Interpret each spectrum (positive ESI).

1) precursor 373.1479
70.0654,28 <C4H8N+>
72.0810,19 <C4H10N+>
84.0445,11 <C4H6NO+>
84.0809,37 <C5H10N+>
86.0965,87 <C5H12N+>
98.0964,9 <C6H12N+>
129.1022,26
130.0498,13 <C5H8NO3+>
130.0865,19 <C6H12NO2+>
147.0765,15 <C5H11N2O3+>
147.1127,31 <C6H15N2O2+>
270.1211,14 <C13H17N3NaO2+>
316.1271,18 <C14H19N3NaO4+ loss of C2H3NO>
373.1484,100 <C16H22N4NaO5+ precursor>
Call: Ion C16H22N4NaO5+, likely [M+Na]+ of C16H22N4O5; structure open. Another ion of the same compound would help confirm this. (p = 0.92). Retention time: 0.7 min.

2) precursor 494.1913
70.0655,16 <C4H8N+>
84.0446,17 <C4H6NO+>
84.0810,18 <C5H10N+>
90.0551,32 <C3H8NO2+>
102.0551,26 <C4H8NO2+>
110.0714,24 <C5H8N3+>
113.0710,100 <C5H9N2O+>
120.0807,17 <C8H10N+>
129.1023,28
147.1132,15 <C6H15N2O2+>
161.0744,53 <C6H13N2OS+>
177.0875,14 <C6H13N2O4+>
189.0697,39
199.0712,15 <C8H11N2O4+>
Call: Ion C18H32N5O9S+, likely [M+H]+ of C18H31N5O9S; structure open. (p = 0.98). Retention time: 0.4 min.
Ranked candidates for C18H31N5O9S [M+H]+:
CSCCC(NC(=O)CN)C(=O)NC(CCC(=O)O)C(=O)NC(CO)C(=O)NC(C)C(=O)O (in silico): 17%
something else: 83%

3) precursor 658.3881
70.0653,55 <C4H8N+>
72.0811,38 <C4H10N+>
84.0808,52 <C5H10N+>
86.0965,68 <C5H12N+>
126.0913,100 <C7H12NO+>
129.1025,22
138.0554,37 <C7H8NO2+>
158.0926,19 <C6H12N3O2+>
175.1193,38 <C6H15N4O2+>
185.1648,59 <C10H21N2O+>
213.1593,31 <C11H21N2O2+>
285.1568,22
317.1932,18 <C12H25N6O4+>
658.3922,39 <C28H52N9O9+ precursor>
Call: Ion C28H52N9O9+, likely [M+H]+ of C28H51N9O9; structure open. Likely class: Polypeptides. (p = 0.91). Retention time: 0.5 min.

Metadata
Source: Mus musculus
Instrument: Q Exactive
Extract: methanol-water (1:1)
Material: ileum
Method: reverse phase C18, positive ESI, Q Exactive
Project: ABX 3D Mouse Plates 1-16
Repository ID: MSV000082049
